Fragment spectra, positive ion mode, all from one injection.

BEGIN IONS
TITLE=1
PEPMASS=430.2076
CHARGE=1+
381.155 100 C19H25O8+
363.144 74 C19H23O7+
349.128 64 C18H21O7+
335.149 66 C18H23O6+
321.134 77 C17H21O6+
303.123 88 C17H19O5+
289.107 57
275.128 60
261.112 60
243.102 53
END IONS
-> Ion C20H32NO9+, likely [M+NH4]+ of C20H28O9; structure open. Retention time: 466 s.

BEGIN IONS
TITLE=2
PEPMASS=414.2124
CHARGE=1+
379.175 54 C20H27O7+
365.160 100 C19H25O7+
347.149 84 C19H23O6+
333.133 51 C18H21O6+
319.154 87 C18H23O5+
315.123 46 C18H19O5+
305.138 63 C17H21O5+
287.128 70 C17H19O4+
259.133 69
245.117 46
END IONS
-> Ion C20H32NO8+, likely [M+NH4]+ of C20H28O8; structure open. Retention time: 471 s.

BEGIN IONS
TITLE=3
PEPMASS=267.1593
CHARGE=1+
267.159 27 C15H23O4+ precursor
235.133 31 C14H19O3+
222.186 17
217.123 13 C14H17O2+
207.138 30 C13H19O2+
207.102 10 C12H15O3+
193.123 12 C12H17O2+
175.112 8 C12H15O+
165.091 100 C10H13O2+
133.101 10 C10H13+
END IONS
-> Ion formula C15H23O4+; adduct and structure open. Retention time: 463 s.

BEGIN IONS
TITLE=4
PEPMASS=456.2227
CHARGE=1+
421.187 67 C22H29O8+
407.171 100 C21H27O8+
389.160 82 C21H25O7+
361.165 79 C20H25O6+
347.150 60 C19H23O6+
329.139 79 C19H21O5+
301.144 66
269.117 60
157.122 83 C9H17O2+
125.096 68 C8H13O+
END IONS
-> Ion C22H34NO9+, likely [M+NH4]+ of C22H30O9; structure open. Retention time: 465 s.

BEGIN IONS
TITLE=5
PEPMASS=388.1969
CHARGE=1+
339.144 100 C17H23O7+
321.133 59 C17H21O6+
307.118 63 C16H19O6+
293.138 75 C16H21O5+
289.107 46 C16H17O5+
279.123 78 C15H19O5+
261.112 81 C15H17O4+
233.117 65
219.102 47
201.091 49 C13H13O2+
END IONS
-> Ion C18H30NO8+, likely [M+NH4]+ of C18H26O8; structure open. Retention time: 466 s.

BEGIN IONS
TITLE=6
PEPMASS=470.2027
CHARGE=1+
421.190 59
421.149 100 C21H25O9+
403.176 90
375.181 69 C21H27O6+
375.143 61 C20H23O7+
361.128 79 C19H21O7+
357.170 57 C21H25O5+
343.155 86 C20H23O5+
343.117 69 C19H19O6+
315.123 76
END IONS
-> Ion C22H32NO10+, likely [M+NH4]+ of C22H28O10; structure open. Retention time: 470 s.

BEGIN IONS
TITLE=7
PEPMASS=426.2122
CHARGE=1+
409.188 53
391.175 67 C21H27O7+
377.160 100 C20H25O7+
359.149 70 C20H23O6+
349.165 51 C19H25O6+
331.154 82 C19H23O5+
317.139 56 C18H21O5+
299.128 63 C18H19O4+
271.133 54
101.060 69 C5H9O2+
END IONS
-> Ion C21H32NO8+, likely [M+NH4]+ of C21H28O8; structure open. Retention time: 468 s.

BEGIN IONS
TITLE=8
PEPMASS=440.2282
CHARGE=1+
423.211 57
405.192 93 C22H29O7+
391.177 87 C21H27O7+
391.137 77
373.165 100 C21H25O6+
363.144 56 C19H23O7+
345.170 84 C20H25O5+
327.159 73 C20H23O4+
313.144 70 C19H21O4+
285.149 55
END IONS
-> Ion C22H34NO8+, likely [M+NH4]+ of C22H30O8; structure open. Retention time: 463 s.

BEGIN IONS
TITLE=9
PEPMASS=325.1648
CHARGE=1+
325.165 38 C17H25O6+ precursor
293.138 22 C16H21O5+
265.144 96 C15H21O4+
261.112 19 C15H17O4+
247.133 19 C15H19O3+
233.117 100 C14H17O3+
215.107 29 C14H15O2+
205.123 48 C13H17O2+
191.107 18 C12H15O2+
187.112 25 C13H15O+
END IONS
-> Ion C17H25O6+, likely [M+H]+ of C17H24O6; structure open. Retention time: 465 s.

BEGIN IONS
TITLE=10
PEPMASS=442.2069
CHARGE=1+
393.154 100 C20H25O8+
375.182 45
375.143 66 C20H23O7+
365.160 59 C19H25O7+
361.128 52 C19H21O7+
347.149 69 C19H23O6+
333.133 64 C18H21O6+
315.123 64 C18H19O5+
287.128 58
273.112 51
END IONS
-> Ion C21H32NO9+, likely [M+NH4]+ of C21H28O9; structure open. Retention time: 470 s.

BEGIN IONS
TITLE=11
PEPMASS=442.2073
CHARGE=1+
407.169 59 C21H27O8+
393.155 100 C20H25O8+
375.144 73 C20H23O7+
365.160 58 C19H25O7+
361.128 50 C19H21O7+
347.149 62 C19H23O6+
333.134 66 C18H21O6+
315.123 77 C18H19O5+
287.128 63
273.112 55
END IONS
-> Ion C21H32NO9+, likely [M+NH4]+ of C21H28O9; structure open. Retention time: 464 s.

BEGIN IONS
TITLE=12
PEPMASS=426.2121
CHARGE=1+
409.186 48 C21H29O8+
391.175 67 C21H27O7+
377.160 100 C20H25O7+
359.149 65 C20H23O6+
349.165 38 C19H25O6+
331.154 83 C19H23O5+
317.139 48 C18H21O5+
313.144 44 C19H21O4+
299.128 56 C18H19O4+
271.133 54
END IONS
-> Ion C21H32NO8+, likely [M+NH4]+ of C21H28O8; structure open. Retention time: 462 s.

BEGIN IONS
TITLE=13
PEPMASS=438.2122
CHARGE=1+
421.185 90 C22H29O8+
403.175 71 C22H27O7+
389.160 100 C21H25O7+
371.149 59 C21H23O6+
361.165 42 C20H25O6+
343.154 74 C20H23O5+
329.138 51 C19H21O5+
315.159 45 C19H23O4+
311.128 45 C19H19O4+
283.133 55
END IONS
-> Ion C22H32NO8+, likely [M+NH4]+ of C22H28O8; structure open. Retention time: 470 s.

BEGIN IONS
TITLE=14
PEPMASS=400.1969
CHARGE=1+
365.159 41 C19H25O7+
351.144 100 C18H23O7+
333.133 60 C18H21O6+
323.149 47 C17H23O6+
319.118 49 C17H19O6+
305.138 72 C17H21O5+
291.123 64 C16H19O5+
273.112 69 C16H17O4+
245.118 64
231.102 49
END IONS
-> Ion C19H30NO8+, likely [M+NH4]+ of C19H26O8; structure open. Retention time: 467 s.

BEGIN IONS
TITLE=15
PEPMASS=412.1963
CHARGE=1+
395.170 54 C20H27O8+
377.158 45
363.144 100 C19H23O7+
345.133 53 C19H21O6+
335.149 48 C18H23O6+
317.138 73 C18H21O5+
303.123 61 C17H19O5+
289.143 38 C17H21O4+
285.112 44 C17H17O4+
257.117 52
END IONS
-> Ion C20H30NO8+, likely [M+NH4]+ of C20H26O8; structure open. Retention time: 472 s.

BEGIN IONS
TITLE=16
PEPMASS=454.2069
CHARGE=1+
419.216 67
405.154 100 C21H25O8+
387.181 75
387.142 61
377.159 66 C20H25O7+
359.186 68 C21H27O5+
359.148 77 C20H23O6+
345.133 66 C19H21O6+
327.122 60 C19H19O5+
138.128 74
END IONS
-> Ion formula C22H32NO9+; adduct and structure open. Retention time: 473 s.

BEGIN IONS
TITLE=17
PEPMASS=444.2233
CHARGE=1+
395.171 99 C20H27O8+
395.132 72
377.160 100 C20H25O7+
363.144 64 C19H23O7+
349.165 77 C19H25O6+
345.134 63 C19H21O6+
335.149 73 C18H23O6+
335.112 68
317.139 92 C18H21O5+
257.117 63
END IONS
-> Ion C21H34NO9+, likely [M+NH4]+ of C21H30O9; structure open. Retention time: 464 s.

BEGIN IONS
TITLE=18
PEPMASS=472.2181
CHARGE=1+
423.165 100 C21H27O9+
405.151 68
391.138 59 C20H23O8+
377.160 76 C20H25O7+
373.128 50 C20H21O7+
363.144 71 C19H23O7+
345.133 84 C19H21O6+
317.138 53
303.123 56
285.112 68
END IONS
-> Ion C22H34NO10+, likely [M+NH4]+ of C22H30O10; structure open. Retention time: 472 s.

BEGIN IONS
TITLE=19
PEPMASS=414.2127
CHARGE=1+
379.175 58 C20H27O7+
365.160 100 C19H25O7+
347.149 77 C19H23O6+
333.133 44 C18H21O6+
319.154 71 C18H23O5+
305.138 52 C17H21O5+
301.144 39 C18H21O4+
287.128 62 C17H19O4+
259.133 54
245.117 40
END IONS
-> Ion C20H32NO8+, likely [M+NH4]+ of C20H28O8; structure open. Retention time: 465 s.

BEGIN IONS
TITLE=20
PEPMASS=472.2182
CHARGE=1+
423.166 100 C21H27O9+
405.154 88 C21H25O8+
391.139 72 C20H23O8+
377.160 75 C20H25O7+
373.128 64 C20H21O7+
363.144 90 C19H23O7+
345.134 93 C19H21O6+
317.139 74
313.107 55
285.112 70
END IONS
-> Ion C22H34NO10+, likely [M+NH4]+ of C22H30O10; structure open. Retention time: 466 s.

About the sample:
Source given for the study: Ocean Environmental Samples
MS platform: Q Exactive
Method: Q Exactive
Project: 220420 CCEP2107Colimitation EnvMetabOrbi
Tags: Ocean
